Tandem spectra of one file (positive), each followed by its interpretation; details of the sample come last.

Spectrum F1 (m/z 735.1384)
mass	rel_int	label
58.0245	6.1
147.0446	9.2	C9H7O2+
169.0263	16.5	C9H6NaO2+
172.9491	6.3
215.0157	7.4	C6H8NaO7+
233.0268	58.3	C6H10NaO8+
347.0696	6.3
379.0631	100.0
Annotation: Composition C30H32NaO20+; not identified further. Retention 193 s.

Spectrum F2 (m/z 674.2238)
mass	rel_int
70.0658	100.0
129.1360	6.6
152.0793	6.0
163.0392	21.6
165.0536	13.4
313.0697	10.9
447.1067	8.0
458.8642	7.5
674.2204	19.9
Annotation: Not annotated. Retention 196 s.

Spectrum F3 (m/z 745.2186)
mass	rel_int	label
57.0343	1.6
71.0498	6.4	C4H7O+
73.0291	2.3
85.0290	13.7	C4H5O2+
97.0288	3.6
115.0392	2.8
127.0392	2.2
129.0547	6.3	C6H9O3+
137.0234	96.3	C7H5O3+
147.0650	1.8
179.0339	12.4	C9H7O4+
195.0293	1.9
203.0337	1.8
225.0757	2.0
287.0549	33.3	C15H11O6+
305.0655	100.0	C15H13O7+
311.0547	2.8
329.0657	13.5	C17H13O7+
347.0754	4.4	C17H15O8+
353.0664	3.0
371.0768	5.3	C19H15O8+
395.0772	2.9
413.0853	2.3
431.0933	4.8
433.1147	2.0
449.1077	9.6	C21H21O11+
467.1189	2.2
595.1653	1.8
Annotation: Ion C32H41O20+, likely [M+H]+ of C32H40O20; structure open. Retention 209 s.
Ranked candidates for C32H40O20 [M+H]+: CC1OC(OCC2OC(OC3=Cc4c(O)cc(O)cc4OC3c3cc(O)c(O)c(O)c3)C(OC3OCC(O)C(O)C3O)C(O)C2O)C(O)C(O)C1O, p=0.05 | CC1OC(OC2C(Oc3cc(O)c4c(c3)OC(O)(c3ccc(O)c(O)c3)CC4=O)OC(COC3OCC(O)C(O)C3O)C(O)C2O)C(O)C(O)C1O (in silico), p=0.05 | CC1OC(OCC2OC(Oc3cc(O)c4c(c3)OC(O)(c3ccc(O)c(O)c3)CC4=O)C(OC3OCC(O)C(O)C3O)C(O)C2O)C(O)C(O)C1O (in silico), p=0.03 | none of these, p=0.87

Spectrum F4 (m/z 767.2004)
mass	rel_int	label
147.0440	3.1
286.1244	3.2
309.0366	14.7	C15H10NaO6+
317.0829	3.9
327.0479	9.8	C15H12NaO7+
331.1001	9.6	C12H20NaO9+
403.4005	2.7
463.1426	100.0	C17H28NaO13+
481.1483	6.5
489.0981	4.1
635.1597	12.1	C27H32NaO16+
749.1898	4.1	C32H38NaO19+ (loss of H2O)
767.1997	72.6	precursor
Annotation: Ion C32H40NaO20+, likely [M+Na]+ of C32H40O20; structure open. Retention 210 s.
Ranked candidates for C32H40O20 [M+Na]+: CC1OC(OCC2OC(OC3=Cc4c(O)cc(O)cc4OC3c3cc(O)c(O)c(O)c3)C(OC3OCC(O)C(O)C3O)C(O)C2O)C(O)C(O)C1O, p=0.07 | CC1OC(OCC2OC(OC3C(=O)c4c(O)cc(O)cc4OC3c3ccc(O)c(O)c3)C(O)C(O)C2O)C(OC2OCC(O)(CO)C2O)C(O)C1O, p=0.05 | CC1OC(OCC2OC(Oc3cc(O)c4c(c3)OC(O)(c3ccc(O)c(O)c3)CC4=O)C(OC3OCC(O)C(O)C3O)C(O)C2O)C(O)C(O)C1O (in silico), p=0.04 | CC1OC(OC2C(Oc3cc(O)c4c(c3)OC(O)(c3ccc(O)c(O)c3)CC4=O)OC(COC3OCC(O)C(O)C3O)C(O)C2O)C(O)C(O)C1O (in silico), p=0.03 | none of these, p=0.81

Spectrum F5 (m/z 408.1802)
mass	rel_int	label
55.0552	2.1
83.0861	13.4	C6H11+
84.0450	2.1
101.0966	3.2
116.0170	5.0	C4H6NOS+
129.0659	1.9
130.0500	4.5	C5H8NO3+
144.0114	8.9	C5H6NO2S+
159.0839	27.6	C8H15OS+
162.0219	100.0	C5H8NO3S+
170.0262	1.0
176.1108	2.1
205.0895	1.8
244.0994	1.8
262.1107	49.7	C11H20NO4S+
279.1372	15.9	C11H23N2O4S+
333.1478	16.8	C14H25N2O5S+ (loss of C2H5NO2)
408.1809	3.4	precursor
Annotation: Ion C16H30N3O7S+, likely [M+H]+ of C16H29N3O7S; structure open. Class: Carboxylic acids and derivatives. Retention 223 s.
Ranked candidates for C16H29N3O7S [M+H]+: CCCC(CCO)SCC(NC(=O)CCC(N)C(=O)O)C(=O)NCC(=O)O, p=0.30 | none of these, p=0.70

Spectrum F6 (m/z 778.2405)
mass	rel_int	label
57.0342	2.1
69.0342	2.2
71.0499	12.6	C4H7O+
73.0291	3.7
75.0448	2.1
83.0499	4.8	C5H7O+
85.0290	30.4	C4H5O2+
97.0287	8.4	C5H5O2+
111.0445	9.5	C6H7O2+
115.0393	8.5	C5H7O3+
127.0391	2.0
129.0547	19.7	C6H9O3+
133.0498	2.0
137.0234	65.7	C7H5O3+
139.0390	12.7	C7H7O3+
145.0485	1.8
147.0651	8.4	C6H11O4+
155.0338	100.0	C7H7O4+
167.0339	99.0	C8H7O4+
191.0336	2.7
209.0446	5.3	C10H9O5+
225.0759	6.3	C11H13O5+
233.0439	3.2
243.0858	2.1
259.0600	3.7
267.0864	2.1
277.0712	6.0	C14H13O6+
283.0818	1.8
Annotation: Ion C32H44NO21+, likely [M+NH4]+ of C32H40O21; structure open. Retention 225 s.

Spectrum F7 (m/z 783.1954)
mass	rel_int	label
81.1014	2.5
114.1548	2.5
118.8975	2.5
291.0932	3.0
343.0422	100.0	C15H12NaO8+
463.1421	95.7	C17H28NaO13+
783.1922	19.4	precursor
Annotation: Ion C32H40NaO21+, likely [M+Na]+ of C32H40O21; structure open. This ion alone may not settle the call. Retention 225 s.

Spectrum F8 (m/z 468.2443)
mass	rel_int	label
57.0343	1.9
61.0294	2.6
69.0341	2.1
73.0291	22.5	C3H5O2+
85.0290	13.5	C4H5O2+
97.0289	11.9	C5H5O2+
99.0447	2.0
111.1171	11.9	C8H15+
115.0393	12.0	C5H7O3+
117.0555	2.0
121.1014	2.0
127.0393	9.9	C6H7O3+
133.0497	17.0	C5H9O4+
139.1118	37.1	C9H15O+
145.0495	16.1	C6H9O4+
150.0762	2.2
157.1224	100.0	C9H17O2+
163.0599	5.5	C6H11O5+
190.0977	1.8
217.0707	2.4
223.0614	4.1	C11H11O5+
241.0711	4.3	C11H13O6+
259.0807	8.2
268.1994	2.0
285.0792	2.0
295.1028	3.7
329.0664	2.3
464.9248	1.9
Annotation: Ion C20H38NO11+, likely [M+NH4]+ of C20H34O11; structure open. Retention 228 s.

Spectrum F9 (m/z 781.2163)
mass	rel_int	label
69.9668	1.3
103.1274	1.5
176.8945	1.3
203.1489	1.7
204.7939	1.6
251.9746	1.6
288.7557	2.1
317.0850	5.8	C11H18NaO9+
323.0542	16.1
331.1008	5.9	C12H20NaO9+
341.0628	15.3	C16H14NaO7+
383.0729	2.7
413.0862	1.9
449.4268	1.8
463.1420	100.0	C17H28NaO13+
474.1183	1.7
481.1519	7.7
493.2115	1.6
503.1161	3.5
515.1119	1.8
631.1614	2.8
635.1569	2.9
639.5817	1.9
649.1787	12.8
763.2075	3.3
781.2164	61.2	precursor
Annotation: Ion C33H42NaO20+, likely [M+Na]+ of C33H42O20; structure open. Retention 230 s.

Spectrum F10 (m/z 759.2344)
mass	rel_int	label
57.0343	1.3
71.0498	5.4	C4H7O+
73.0291	2.5
85.0290	11.8	C4H5O2+
97.0289	3.5
115.0392	2.3
127.0393	1.3
129.0548	6.3	C6H9O3+
139.0394	1.5
147.0651	1.3
151.0390	100.0	C8H7O3+
193.0496	17.1	C10H9O4+
195.0289	3.4
225.0755	1.9
301.0705	17.5	C16H13O6+
319.0811	82.1	C16H15O7+
325.0720	1.4
343.0813	13.5	C18H15O7+
361.0921	5.0	C18H17O8+
367.0805	2.7
385.0921	4.3	C20H17O8+
397.0918	1.4
409.0914	1.6
427.1043	1.9
445.1126	4.8	C22H21O10+
463.1227	8.0	C22H23O11+
481.1335	1.7
595.1658	1.2
Annotation: Ion C33H43O20+, likely [M+H]+ of C33H42O20; structure open. Retention 230 s.

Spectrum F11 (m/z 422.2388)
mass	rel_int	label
85.0289	8.3	C4H5O2+
95.0860	2.9	C7H11+
107.0860	10.6	C8H11+
109.1016	4.8	C8H13+
121.1014	11.9	C9H13+
123.1170	2.7	C9H15+
127.0392	2.8
133.1013	8.6	C10H13+
135.0812	2.9
135.1166	4.6	C10H15+
137.0596	3.9
137.0959	10.0	C9H13O+
145.0493	4.9	C6H9O4+
145.1011	3.4	C11H13+
147.1176	2.5	C11H15+
149.0963	20.3	C10H13O+
151.1117	7.8
161.1324	8.8	C12H17+
163.1486	4.9
165.1273	20.0	C11H17O+
169.1224	3.2
179.1069	4.1
179.1432	12.3	C12H19O+
189.1274	28.6	C13H17O+
197.1176	26.9
207.1381	85.1	C13H19O2+
225.1484	97.6	C13H21O3+
243.1591	100.0	C13H23O4+
Annotation: Level 3: related to the [M+NH4]+ ion of 12:4+3O fatty acyl hexoside, O=C(O)CC1CCC(=O)C1CC=CCCOC1OC(CO)C(O)C(O)C1O, with +CH4 (+16.0313 Da). Formula C19H32O9, [M+NH4]+. The link is tentative. Retention 231 s.

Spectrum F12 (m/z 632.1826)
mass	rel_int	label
73.0293	4.4	C3H5O2+
97.0287	3.7
111.0448	4.1	C6H7O2+
115.0394	4.8	C5H7O3+
137.0233	47.2	C7H5O3+
139.0392	13.2	C7H7O3+
155.0338	100.0	C7H7O4+
167.0339	80.9	C8H7O4+
173.1156	2.7
180.0875	3.5
199.2485	2.2
321.0616	3.1
328.2046	2.7
359.0544	2.4
395.1529	2.8
419.8269	3.1
Annotation: Ion C26H34NO17+, likely [M+NH4]+ of C26H30O17; structure open. Retention 232 s.

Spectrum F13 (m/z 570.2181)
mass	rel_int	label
82.8695	6.8
84.8772	5.2
116.0323	5.2
119.0495	7.0	C8H7O+
137.0598	100.0	C8H9O2+
145.1257	5.4
147.0446	19.8	C9H7O2+
149.0598	10.9	C9H9O2+
151.0754	8.0	C9H11O2+
161.0596	51.1	C10H9O2+
162.0675	51.6	C10H10O2+•
163.0764	9.4	C10H11O2+
177.0554	8.0	C10H9O3+
179.0710	16.3	C10H11O3+
193.0509	13.0	C10H9O4+
201.0551	47.9	C12H9O3+
207.0650	10.8	C11H11O4+
219.0650	64.3	C12H11O4+
219.0993	7.1
231.0658	12.3	C13H11O4+
240.0351	6.5	C6H10NO9+
307.0969	15.6	C19H15O4+
323.0895	47.1
325.1074	60.7
337.1083	11.6
343.1179	32.1	C19H19O6+
355.1181	35.1
521.2950	7.1
Annotation: Ion C26H36NO13+, likely [M+NH4]+ of C26H32O13; structure open. Retention 233 s.
Ranked candidates for C26H32O13 [M+NH4]+: COc1cc(C=CC(=O)O)ccc1OC(CO)C(O)c1ccc(OC2OC(CO)C(O)C(O)C2O)c(OC)c1, p=0.08 | COc1cc(C(OC2OC(CO)C(O)C(O)C2O)C(CO)Oc2ccc(C=CC(=O)O)cc2OC)ccc1O (in silico), p=0.05 | none of these, p=0.87

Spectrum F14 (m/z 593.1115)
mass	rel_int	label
181.0495	37.2	C9H9O4+
197.0058	1.8
203.0315	100.0	C9H8NaO4+
215.0165	2.5
221.0417	9.2	C9H10NaO5+
349.0507	1.1
367.0640	7.0	C14H16NaO10+
395.0588	10.2	C15H16NaO11+
413.0688	40.0	C15H18NaO12+
429.9362	1.1
501.4373	1.0
575.0992	2.2
593.1119	46.6	precursor
Annotation: Ion C24H26NaO16+, likely [M+Na]+ of C24H26O16; structure open. Retention 236 s.
Ranked candidates for C24H26O16 [M+Na]+: COc1cc(C(=O)OC(C(=O)O)C(O)C(O)C(OC(=O)c2cc(OC)c(O)c(OC)c2)C(=O)O)cc(OC)c1O (in silico), p=0.16 | none of these, p=0.84

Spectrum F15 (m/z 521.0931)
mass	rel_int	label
69.8852	2.5
219.0807	3.3
287.0564	3.0
299.0549	31.3	C16H11O6+
311.0560	11.5	C17H11O6+
325.0720	7.4	C18H13O6+
327.0520	6.6	C17H11O7+
329.0656	100.0	C17H13O7+
339.0855	26.7	C19H15O6+
349.0693	4.7
353.0658	46.1	C19H13O7+
359.0785	7.7	C18H15O8+
367.0822	14.0	C20H15O7+
377.0668	16.0	C21H13O7+
395.0755	41.2	C21H15O8+
413.0890	6.3	C21H17O9+
423.0722	4.5	C22H15O9+ (loss of CH6O5)
431.0981	3.9
441.0816	50.4	C22H17O10+ (loss of CH4O4)
449.1077	5.3	C21H21O11+ (loss of C2O3)
459.0917	17.5	C22H19O11+ (loss of CH2O3)
477.1067	12.5	C22H21O12+ (loss of CO2)
485.0728	8.7	C23H17O12+ (loss of 2 H2O)
503.0828	8.9	C23H19O13+ (loss of H2O)
521.0956	12.6	precursor
Annotation: Composition C23H21O14+; not identified further. Retention 244 s.

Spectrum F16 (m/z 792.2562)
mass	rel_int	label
57.0343	1.7
69.0342	1.8
71.0498	8.5	C4H7O+
73.0290	3.3
75.0447	1.4
83.0497	2.6
85.0289	20.2	C4H5O2+
97.0288	5.6	C5H5O2+
111.0443	5.0	C6H7O2+
115.0393	5.1	C5H7O3+
125.0600	5.4	C7H9O2+
127.0392	1.7
129.0547	12.1	C6H9O3+
139.0389	4.8	C7H7O3+
145.0495	1.9
147.0652	4.7	C6H11O4+
151.0390	85.5	C8H7O3+
167.0339	29.9	C8H7O4+
169.0495	100.0	C8H9O4+
191.0344	1.9
209.0442	3.5
225.0753	4.1	C11H13O5+
231.0648	1.5
233.0442	2.6
243.0858	1.7
259.0591	2.2
277.0706	4.0	C14H13O6+
297.0967	1.6
Annotation: Ion C33H46NO21+, likely [M+NH4]+ of C33H42O21; structure open. Retention 244 s.

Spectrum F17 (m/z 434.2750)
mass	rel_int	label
73.0291	3.7
81.0705	1.8	C6H9+
85.0291	4.6	C4H5O2+
95.0859	5.3	C7H11+
97.0288	3.7	C5H5O2+
99.0808	4.6	C6H11O+
107.0857	5.0	C8H11+
109.0649	2.0	C7H9O+
109.1015	2.3	C8H13+
115.0393	2.3
121.0650	6.5
121.1013	4.6	C9H13+
123.0807	4.1	C8H11O+
127.0392	3.6
133.0497	3.0
133.1012	4.1	C10H13+
135.0805	3.1	C9H11O+
145.0493	5.7	C6H9O4+
147.1172	2.4	C11H15+
149.0961	18.9	C10H13O+
149.1322	4.4	C11H17+
151.1118	4.0	C10H15O+
163.0601	1.6	C6H11O5+
163.1480	15.7	C12H19+
173.1325	12.1	C13H17+
191.1430	54.7	C13H19O+
209.1535	100.0	C13H21O2+
227.1641	20.3	C13H23O3+
Annotation: Level 3: related to the [M+NH4]+ ion of a known compound, CC(=O)CCC1=C(C)C(OC2OC(CO)C(O)C(O)C2O)C(O)CC1(C)C, with +C2H4 (+28.0313 Da). That gives C21H36O8 ([M+NH4]+). The formula is firmer than the structure. Retention 248 s.

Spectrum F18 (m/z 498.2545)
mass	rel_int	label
57.0343	8.2	C3H5O+
61.0292	4.9	C2H5O2+
69.0342	9.5	C4H5O+
69.0706	9.2	C5H9+
73.0292	37.6	C3H5O2+
82.8709	3.9
85.0288	50.0	C4H5O2+
97.0289	45.9	C5H5O2+
109.1015	5.4	C8H13+
115.0393	37.6	C5H7O3+
123.1170	100.0	C9H15+
127.0392	29.7	C6H7O3+
133.0497	45.6	C5H9O4+
142.1411	3.7
145.0497	40.8	C6H9O4+
151.1117	55.6	C10H15O+
163.0604	14.3	C6H11O5+
169.1222	56.0	C10H17O2+
205.1106	4.2
223.0596	7.5	C11H11O5+
226.1496	4.2
241.0712	10.0	C11H13O6+
259.0812	10.2	C11H15O7+
283.1544	32.3
301.1657	11.9	C15H25O6+
313.1630	5.0
426.7627	4.8
Annotation: Ion C21H40NO12+, likely [M+NH4]+ of C21H36O12; structure open. Retention 248 s.

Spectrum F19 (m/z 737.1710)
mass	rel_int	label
135.0441	8.3	C8H7O2+
163.0394	11.5	C9H7O3+
247.0600	100.0	C13H11O5+
299.0543	30.9	C16H11O6+
311.0553	12.2	C17H11O6+
329.0656	28.5	C17H13O7+
341.0653	41.9	C18H13O7+
353.0653	38.9	C19H13O7+
365.0639	9.9
371.0772	34.1	C19H15O8+
383.0741	17.2
395.0757	40.3	C21H15O8+
413.0869	13.4	C21H17O9+
419.0775	9.9	C23H15O8+
425.0881	10.4	C22H17O9+
431.0979	45.0	C21H19O10+
435.0702	9.3	C23H15O9+
437.0880	13.7	C23H17O9+
455.0970	14.7	C23H19O10+
465.0823	11.6	C24H17O10+
473.1078	41.0	C23H21O11+
489.0813	14.5	C26H17O10+
501.0825	10.2	C27H17O10+
531.0997	8.1	C21H23O16+
549.0995	16.6
567.1117	10.5
617.1270	10.4
641.1265	19.5
Annotation: Ion C36H33O17+, likely [M+H]+ of C36H32O17; structure open. Retention 249 s.

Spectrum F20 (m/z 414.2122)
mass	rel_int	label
85.0654	3.3
111.0806	6.6	C7H11O+
203.0702	2.1
233.0809	4.0
239.1064	2.7
257.1171	3.6
259.0969	5.7
269.1179	2.1
271.1333	3.4
281.1173	5.2	C18H17O3+
283.1331	1.5
289.1428	15.9	C17H21O4+
289.1721	1.8
293.1167	2.7
299.1274	29.8	C18H19O4+
300.0589	2.2
311.1270	6.8	C19H19O4+
313.1432	9.5	C19H21O4+
317.1383	10.1	C18H21O5+ (loss of C2H11NO3)
329.1374	10.7
331.1538	72.1	C19H23O5+ (loss of CH9NO3)
340.0900	1.3
343.1542	4.1	C20H23O5+ (loss of H9NO3)
349.1644	100.0	C19H25O6+ (loss of CH7NO2)
361.1643	66.2	C20H25O6+ (loss of 2 H2O + NH3)
361.2099	1.5
396.0815	2.1
414.2115	2.4	precursor
Annotation: Ion C20H32NO8+, likely [M+NH4]+ of C20H28O8; structure open. Retention 250 s.

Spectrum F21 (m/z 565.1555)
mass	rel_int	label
325.0701	10.4	C18H13O6+
337.0703	19.4	C19H13O6+
355.0813	23.6	C19H15O7+
367.0809	27.2
379.0807	20.7
385.0910	11.7
391.0818	9.3
397.0908	7.4	C21H17O8+
403.0804	7.5
409.0914	73.5
421.0917	53.3	C23H17O8+
427.1023	37.1	C22H19O9+
433.0927	8.9	C24H17O8+
439.1022	73.1	C23H19O9+
445.0997	9.2
447.1045	7.4
451.1004	7.7
457.1124	37.7	C23H21O10+
463.1023	43.8	C25H19O9+
475.1049	30.0	C26H19O9+ (loss of H10O5)
476.1063	5.4
481.1125	48.4	C25H21O10+ (loss of CH8O4)
493.1127	45.1	C26H21O10+ (loss of H8O4)
499.1232	56.0	C25H23O11+ (loss of CH6O3)
511.1236	100.0	C26H23O11+ (loss of 3 H2O)
529.1342	64.9	C26H25O12+ (loss of 2 H2O)
547.1453	19.4	C26H27O13+ (loss of H2O)
565.1551	8.1	precursor
Annotation: Tentative: Schaftoside (C26H28O14, [M+H]+), c1(-c2cc(=O)c3c(O)c(C4OC(CO)C(O)C(O)C4O)c(O)c(C4OCC(O)C(O)C4O)c3o2)ccc(O)cc1, or a close isomer. The spectrum does not separate it from Isoschaftoside (O=c1cc(-c2ccc(O)cc2)oc2c(C3OC(CO)C(O)C(O)C3O)c(O)c(C3OCC(O)C(O)C3O)c(O)c12). (Phenylpropanoids and polyketides / Flavonoids). Retention 259 s.

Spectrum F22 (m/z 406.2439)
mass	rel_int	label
85.0290	2.9
89.0602	1.8
95.0860	1.1
107.0858	1.4
109.1016	2.3
121.1014	18.4	C9H13+
123.1171	1.5
127.0391	1.0
133.1012	2.5
137.0963	1.1
139.1118	2.1
145.0495	2.0
147.1168	1.6
149.1324	2.4
151.1118	1.5
163.1481	3.4
169.1223	1.7
173.1325	5.3	C13H17+
191.1430	31.2	C13H19O+
209.1536	24.8	C13H21O2+
227.1641	100.0	C13H23O3+
Annotation: Ion C19H36NO8+, likely [M+NH4]+ of C19H32O8; structure open. Retention 265 s.

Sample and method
Source: Begonia
Mass spectrometer: Orbitrap Fusion
Study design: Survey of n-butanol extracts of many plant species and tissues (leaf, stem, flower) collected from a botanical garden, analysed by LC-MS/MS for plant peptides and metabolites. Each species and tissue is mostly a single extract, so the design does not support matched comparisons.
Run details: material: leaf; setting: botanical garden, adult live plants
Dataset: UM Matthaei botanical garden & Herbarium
